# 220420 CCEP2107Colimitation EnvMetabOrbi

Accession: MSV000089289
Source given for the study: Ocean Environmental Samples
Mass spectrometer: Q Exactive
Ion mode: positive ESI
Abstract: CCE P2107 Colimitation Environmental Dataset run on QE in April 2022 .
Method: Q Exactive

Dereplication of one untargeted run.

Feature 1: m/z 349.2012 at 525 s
107.0856, 45.6 C8H11+
119.0855, 38.1 C9H11+
121.1013, 34.5 C9H13+
133.1013, 33.9 C10H13+
145.1013, 33.8 C11H13+
157.1014, 35.3 C12H13+
159.1169, 35.2 C12H15+
187.1118, 30.9 C13H15O+
197.1330, 31.4 C15H17+
203.1067, 33.4 C13H15O2+
211.1483, 32.5 C16H19+
229.1225, 43.1 C15H17O2+
231.1381, 46.8 C15H19O2+
243.1384, 31.2 C16H19O2+
257.1540, 59.8 C17H21O2+ (C3H8O3 lost)
271.1695, 40.9 C18H23O2+ (C2H6O3 lost)
285.1849, 43.3 C19H25O2+ (CH2O2 + H2O lost)
303.1960, 33.3 C19H27O3+ (CH2O2 lost)
313.1798, 34.0 C20H25O3+ (2 H2O lost)
317.1751, 33.6 C19H25O4+ (CH4O lost)
331.1905, 77.8 C20H27O4+ (H2O lost)
349.2008, 100.0 C20H29O5+ (precursor)
C20H29O5+; most likely C20H28O5 as [M+H]+. No structure assigned. (p = 0.83)

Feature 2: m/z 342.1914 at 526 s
95.0857, 55.9 C7H11+
109.1013, 70.9 C8H13+
133.1012, 60.7 C10H13+
151.1121, 53.4 C10H15O+
155.1069, 86.5 C9H15O2+
159.1172, 48.1 C12H15+
179.1069, 100.0 C11H15O2+
187.1118, 57.0 C13H15O+
201.1276, 50.3 C14H17O+
203.1065, 49.7
215.1075, 53.8 C14H15O2+
219.1381, 50.7 C14H19O2+
221.1172, 85.2 C13H17O3+
247.1335, 74.7 C15H19O3+ (C2H9NO3 lost)
247.1701, 49.4 C16H23O2+ (CH5NO4 lost)
253.1435, 62.5 C14H21O4+ (C3H7NO2 lost)
261.1495, 52.2 C16H21O3+ (CH7NO3 lost)
275.1634, 59.3
293.1388, 90.4 C16H21O5+ (CH7NO lost)
307.1539, 52.0 C17H23O5+ (H2O + NH3 lost)
307.1905, 68.9
325.1642, 75.0 C17H25O6+ (NH3 lost)
Ion formula C17H28NO6+; adduct and structure open. (p = 0.99)

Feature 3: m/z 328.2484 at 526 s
81.0700, 4.6
95.0855, 5.1
98.0600, 2.8
98.0964, 3.3
99.0804, 4.4
123.0804, 4.8 C8H11O+
135.1168, 2.6 C10H15+
140.1070, 29.3 C8H14NO+
141.0910, 4.6
158.1176, 100.0 C8H16NO2+
176.1281, 44.1 C8H18NO3+
310.2378, 11.3 C18H32NO3+ (H2O lost)
328.2483, 29.4 C18H34NO4+ (precursor)
C18H33NO4, [M+H]+, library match (level 2). SMILES CC(C)CC1NC(=O)CCCCCCCC(C)OC(=O)CC1O
